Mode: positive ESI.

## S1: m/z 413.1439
data = [(413.143, 100, "C19H25O10+ precursor"), (395.133, 50, "C19H23O9+ (loss of H2O)"), (377.123, 50, "C19H21O8+ (loss of 2 H2O)"), (359.111, 8, "C19H19O7+ (loss of 3 H2O)"), (347.112, 27, "C18H19O7+ (loss of CH6O3)"), (341.102, 7, "C19H17O6+ (loss of H8O4)"), (335.113, 5, "C17H19O7+ (loss of C2H6O3)"), (323.117, 6), (317.101, 10, "C17H17O6+ (loss of C2H8O4)"), (293.102, 63, "C15H17O6+"), (263.091, 13, "C14H15O5+"), (261.038, 5), (257.082, 5), (222.901, 5), (213.148, 5, "C12H21O3+"), (125.060, 14, "C7H9O2+"), (82.075, 4), (76.877, 4), (50.970, 4)]
Annotation: Ion C19H25O10+, likely [M+H]+ of C19H24O10; structure open. (p = 0.93). Observed at 3.8 min.

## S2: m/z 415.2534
data = [(177.112, 19, "C8H17O4+"), (133.086, 66, "C6H13O3+"), (107.071, 3, "C4H11O3+"), (89.060, 100, "C4H9O2+"), (87.044, 5, "C4H7O2+")]
Annotation: Tentative: Nonaethylene glycol (C18H38O10, [M+H]+), OCCOCCOCCOCCOCCOCCOCCOCCOCCO, or a close isomer. Observed at 3.9 min.

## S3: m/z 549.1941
data = [(549.194, 100, "C25H34NaO12+ precursor"), (387.142, 22, "C19H24NaO7+"), (375.673, 5), (205.783, 5), (58.978, 4)]
Annotation: Composition C25H34NaO12+; not identified further. (p = 0.91). Observed at 3.9 min.

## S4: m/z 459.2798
data = [(177.112, 14, "C8H17O4+ (*CCOCCOCCOCCO)"), (133.086, 63, "C6H13O3+ (*CCOCCOCCO)"), (131.071, 3), (107.070, 4), (89.060, 100, "C4H9O2+ (*CCOCCO)"), (87.044, 8, "C4H7O2+")]
Annotation: decaethylene glycol, OCCOCCOCCOCCOCCOCCOCCOCCOCCOCCO; C20H42O11, [M+H]+. No standard was run. (p = 0.91). Observed at 4.0 min.
Chance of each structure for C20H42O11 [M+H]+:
decaethylene glycol, OCCOCCOCCOCCOCCOCCOCCOCCOCCOCCO, p=91%
none of these, p=9%

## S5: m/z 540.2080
data = [(517.028, 3), (343.117, 11, "C19H19O6+"), (331.117, 45, "C18H19O6+"), (313.106, 100, "C18H17O5+"), (271.095, 13, "C16H15O4+"), (189.054, 4)]
Annotation: Ion C25H34NO12+, likely [M+NH4]+ of C25H30O12; structure open. (p = 0.98). Observed at 4.1 min.

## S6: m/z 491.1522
data = [(491.150, 90, "C22H28NaO11+ precursor"), (461.139, 10), (409.971, 6), (267.084, 15, "C11H16NaO6+"), (266.075, 60, "C11H15NaO6+•"), (205.047, 100, "C9H10NaO4+"), (194.223, 5), (111.895, 5)]
Annotation: Ion C22H28NaO11+, likely [M+Na]+ of C22H28O11; structure open. (p = 0.98). Observed at 4.1 min.
Chance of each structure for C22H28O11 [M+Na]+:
COc1cc(C(=O)C(CO)Oc2c(OC)cc(C(O)C(O)CO)cc2OC)cc(OC)c1O (in silico), p=19%
none of these, p=81%

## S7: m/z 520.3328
data = [(503.305, 12, "C22H47O12+ (loss of NH3)"), (221.138, 4, "C10H21O5+ (*CCOCCOCCOCCOCCO)"), (177.112, 26, "C8H17O4+ (*CCOCCOCCOCCO)"), (133.086, 86, "C6H13O3+ (*CCOCCOCCO)"), (131.070, 4, "C6H11O3+"), (89.060, 100, "C4H9O2+ (*CCOCCO)"), (87.044, 8, "C4H7O2+")]
Annotation: Level 2: undecaethylene glycol | C22H46O12 | [M+NH4]+ | O(CCOCCOCCOCCOCCO)CCOCCOCCOCCOCCOCCO. Observed at 4.1 min.

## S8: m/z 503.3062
data = [(317.081, 5), (304.964, 5), (240.038, 5), (177.112, 14, "C8H17O4+ (*CCOCCOCCOCCO)"), (133.086, 59, "C6H13O3+ (*CCOCCOCCO)"), (89.060, 100, "C4H9O2+ (*CCOCCO)"), (87.044, 7, "C4H7O2+"), (74.930, 4)]
Annotation: undecaethylene glycol, OCCOCCOCCOCCOCCOCCOCCOCCOCCOCCOCCO; C22H46O12, [M+H]+. No standard was run. (p = 0.94). Observed at 4.1 min.
Chance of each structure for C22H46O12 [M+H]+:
undecaethylene glycol, OCCOCCOCCOCCOCCOCCOCCOCCOCCOCCOCCO, p=94%
none of these, p=6%

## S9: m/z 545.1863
data = [(383.134, 12, "C18H23O9+"), (365.122, 58, "C18H21O8+"), (347.112, 46, "C18H19O7+"), (329.101, 48), (317.101, 61, "C17H17O6+"), (299.091, 11, "C17H15O5+"), (287.090, 62), (269.126, 8), (263.091, 100, "C14H15O5+"), (233.080, 60, "C13H13O4+"), (115.104, 9), (51.959, 5)]
Annotation: Ion C24H33O14+, likely [M+H]+ of C24H32O14; structure open. (p = 0.97). Observed at 4.1 min.

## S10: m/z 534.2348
data = [(315.122, 19, "C18H19O5+"), (297.112, 19, "C18H17O4+"), (285.111, 15), (273.112, 8, "C16H17O4+"), (271.096, 59, "C16H15O4+"), (214.972, 5), (179.070, 16, "C10H11O3+"), (167.069, 19), (161.060, 8, "C10H9O2+"), (147.043, 5, "C9H7O2+"), (137.060, 100, "C8H9O2+"), (89.060, 7, "C4H9O2+"), (55.961, 5)]
Annotation: Ion C27H36NO10+, likely [M+NH4]+ of C27H32O10; structure open. (p = 0.96). Observed at 4.2 min.
Chance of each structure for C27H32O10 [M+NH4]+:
COc1cc(C(O)C(CO)Oc2ccc(C(O)C(CO)c3ccc(O)c(OC)c3)cc2OC)ccc1O, p=44%
COc1cc(C(O)C(CO)Oc2ccc(C(O)C(CO)Oc3ccccc3OC)cc2OC)ccc1O, p=6%
none of these, p=50%

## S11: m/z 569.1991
data = [(569.198, 100, "C28H34NaO11+ precursor"), (428.149, 4, "C23H24O8+•"), (309.156, 3, "C13H25O8+"), (205.046, 11, "C9H10NaO4+"), (175.036, 8, "C8H8NaO3+"), (65.072, 3)]
Annotation: Ion C28H34NaO11+, likely [M+Na]+ of C28H34O11; structure open. Another ion of the same compound would help confirm this. (p = 0.92). Observed at 4.2 min.

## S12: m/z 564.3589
data = [(547.331, 8, "C24H51O13+ (loss of NH3)"), (315.121, 3), (301.107, 7), (221.138, 3, "C10H21O5+"), (197.081, 3), (177.112, 25, "C8H17O4+"), (167.070, 12), (137.060, 5), (133.086, 77, "C6H13O3+"), (131.070, 5, "C6H11O3+"), (89.060, 100, "C4H9O2+"), (87.044, 9, "C4H7O2+")]
Annotation: Formula C24H50O13, ion [M+NH4]+. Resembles dodecaethylene glycol (C(COCCOCCOCCOCCOCCOCCO)OCCOCCOCCOCCOCCO) but not peak for peak; possibly an isomer. Observed at 4.2 min.

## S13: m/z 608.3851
data = [(591.357, 7), (221.137, 3), (177.112, 28, "C8H17O4+"), (133.086, 78, "C6H13O3+"), (131.070, 5), (107.070, 4), (89.060, 100, "C4H9O2+"), (87.044, 11, "C4H7O2+")]
Annotation: Level 3: C26H54O14 | [M+NH4]+ | HO-PEG13-OH or isomer | OCCOCCOCCOCCOCCOCCOCCOCCOCCOCCOCCOCCOCCO. Observed at 4.3 min.

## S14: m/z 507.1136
data = [(337.091, 6, "C16H17O8+"), (319.081, 4, "C16H15O7+"), (301.070, 45, "C16H13O6+"), (297.061, 4, "C13H13O8+"), (283.059, 7, "C16H11O5+"), (259.060, 15, "C14H11O5+"), (245.080, 3), (235.060, 50, "C12H11O5+"), (217.049, 3), (205.049, 8, "C11H9O4+"), (193.049, 100, "C10H9O4+"), (171.029, 3), (153.018, 33, "C7H5O4+")]
Annotation: Ion C23H23O13+, likely [M+H]+ of C23H22O13; structure open. (p = 0.99). Observed at 4.5 min.
Chance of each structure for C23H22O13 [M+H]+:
Cc1cc(=O)c2c(O)cc(O)c(C3OC(COC(=O)c4cc(O)c(O)c(O)c4)C(O)C(O)C3O)c2o1, p=15%
Cc1cc(=O)c2c(O)c(C3OC(COC(=O)c4cc(O)c(O)c(O)c4)C(O)C(O)C3O)c(O)cc2o1 (in silico), p=4%
none of these, p=81%

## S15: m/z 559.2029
data = [(515.024, 6), (428.230, 8), (397.151, 10, "C19H25O9+"), (379.138, 43, "C19H23O8+"), (361.127, 53, "C19H21O7+"), (343.117, 47), (331.117, 76, "C18H19O6+"), (325.106, 16), (313.105, 14), (312.210, 7), (301.106, 73, "C17H17O5+"), (280.205, 8), (277.106, 100, "C15H17O5+"), (259.096, 7, "C15H15O4+"), (247.096, 72, "C14H15O4+"), (207.806, 7), (138.155, 6), (114.838, 7)]
Annotation: Ion C25H35O14+, likely [M+H]+ of C25H34O14; structure open. (p = 0.97). Observed at 4.5 min.

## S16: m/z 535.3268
data = [(535.324, 11, "C30H47O8+ precursor"), (517.315, 100, "C30H45O7+ (loss of H2O)"), (365.122, 15, "C18H21O8+"), (347.111, 3), (329.102, 3), (287.091, 4, "C16H15O5+"), (263.091, 22, "C14H15O5+"), (245.079, 4), (153.018, 9, "C7H5O4+")]
Annotation: Tentative composition C30H47O8+. (p = 0.71). Observed at 4.8 min.

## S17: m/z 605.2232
data = [(494.314, 3), (331.117, 69, "C18H19O6+"), (225.076, 3), (197.080, 100, "C10H13O4+"), (183.066, 4), (181.050, 8, "C9H9O4+"), (167.070, 17, "C9H11O3+"), (165.054, 34, "C9H9O3+"), (137.060, 14, "C8H9O2+"), (109.065, 4, "C7H9O+")]
Annotation: Ion C30H37O13+, likely [M+H]+ of C30H36O13; structure open. (p = 0.87). Observed at 4.8 min.

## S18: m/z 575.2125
data = [(547.810, 5), (428.167, 6), (331.117, 68, "C18H19O6+"), (301.108, 8, "C17H17O5+"), (255.732, 6), (245.815, 5), (197.081, 100, "C10H13O4+"), (194.082, 5), (183.065, 7, "C9H11O4+"), (177.055, 5, "C10H9O3+"), (167.070, 46, "C9H11O3+"), (165.055, 33, "C9H9O3+"), (151.039, 6, "C8H7O3+"), (149.061, 7, "C9H9O2+"), (137.060, 11, "C8H9O2+")]
Annotation: Ion C29H35O12+, likely [M+H]+ of C29H34O12; structure open. (p = 0.89). Observed at 4.8 min.

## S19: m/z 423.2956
data = [(405.280, 11), (387.274, 73, "C21H39O6+ (loss of 2 H2O)"), (369.263, 43, "C21H37O5+ (loss of 3 H2O)"), (351.252, 18, "C21H35O4+ (loss of H8O4)"), (327.048, 8), (295.226, 32, "C18H31O3+"), (277.216, 100, "C18H29O2+"), (259.206, 28, "C18H27O+"), (259.153, 15), (241.194, 9), (241.143, 10), (203.127, 14, "C10H19O4+"), (201.148, 11, "C11H21O3+"), (195.138, 9, "C12H19O2+"), (149.133, 14, "C11H17+"), (139.111, 20, "C9H15O+"), (135.117, 42, "C10H15+"), (131.085, 9, "C10H11+"), (121.101, 52, "C9H13+"), (113.096, 8, "C7H13O+"), (109.101, 10, "C8H13+"), (107.086, 15, "C8H11+"), (95.086, 27, "C7H11+"), (93.070, 18, "C7H9+"), (85.065, 14, "C5H9O+"), (81.070, 25, "C6H9+"), (71.050, 8, "C4H7O+"), (67.055, 18, "C5H7+")]
Annotation: Composition C21H43O8+; not identified further. Another ion of the same compound would help confirm this. (p = 0.91). Observed at 5.0 min.

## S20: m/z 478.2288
data = [(428.224, 6), (272.883, 3), (264.062, 4), (245.077, 4), (241.071, 4, "C11H13O6+"), (167.106, 100, "C10H15O2+"), (163.060, 4, "C6H11O5+"), (149.096, 7, "C10H13O+"), (145.049, 20, "C6H9O4+"), (133.049, 23, "C5H9O4+"), (127.039, 14, "C6H7O3+"), (115.039, 17, "C5H7O3+"), (112.065, 4), (97.029, 18, "C5H5O2+"), (85.029, 17, "C4H5O2+"), (73.029, 10, "C3H5O2+"), (70.881, 3), (69.034, 4, "C4H5O+"), (67.100, 3)]
Annotation: Ion C21H36NO11+, likely [M+NH4]+ of C21H32O11; structure open. (p = 0.98). Observed at 5.1 min.
Chance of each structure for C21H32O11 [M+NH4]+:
C=C(C)C1CC=C(C(=O)OC2OC(COC3OCC(O)C(O)C3O)C(O)C(O)C2O)CC1, p=5%
CC1(C)C2CC=C(C(=O)OC3OC(COC4OCC(O)C(O)C4O)C(O)C(O)C3O)C1C2, p=5%
none of these, p=90%

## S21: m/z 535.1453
data = [(517.129, 5), (499.128, 5), (461.281, 4), (365.122, 12, "C18H21O8+"), (347.114, 10, "C18H19O7+"), (329.101, 100, "C18H17O6+"), (311.091, 15, "C18H15O5+"), (301.105, 5), (287.092, 35, "C16H15O5+"), (273.111, 7), (263.091, 95, "C14H15O5+"), (245.081, 5, "C14H13O4+"), (233.080, 13, "C13H13O4+"), (169.910, 4), (153.018, 26, "C7H5O4+"), (107.984, 3)]
Annotation: Ion C25H27O13+, likely [M+H]+ of C25H26O13; structure open. (p = 0.98). Observed at 5.3 min.

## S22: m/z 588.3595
data = [(585.504, 4), (553.326, 5), (452.740, 4), (445.232, 4), (428.296, 6), (349.071, 4), (333.190, 10), (320.052, 4), (300.781, 4), (289.165, 18, "C14H25O6+"), (245.138, 31, "C12H21O5+"), (201.112, 100, "C10H17O4+"), (177.112, 4, "C8H17O4+"), (133.086, 17, "C6H13O3+"), (104.972, 3), (89.060, 20, "C4H9O2+"), (56.976, 3)]
Annotation: Ion C26H54NO13+, likely [M+NH4]+ of C26H50O13; structure open. Likely class: Fatty Acyls. (p = 0.96). Observed at 5.4 min.
Chance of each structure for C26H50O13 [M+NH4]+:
O=C(CCCCCCC(=O)OCCOCCOCCOCCOCCO)OCCOCCOCCOCCO (in silico), p=19%
none of these, p=81%

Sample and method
Source: Myrtus communis
Mass spectrometer: Orbitrap Fusion
Setting: botanical garden, adult live plants
Material: stem
Study: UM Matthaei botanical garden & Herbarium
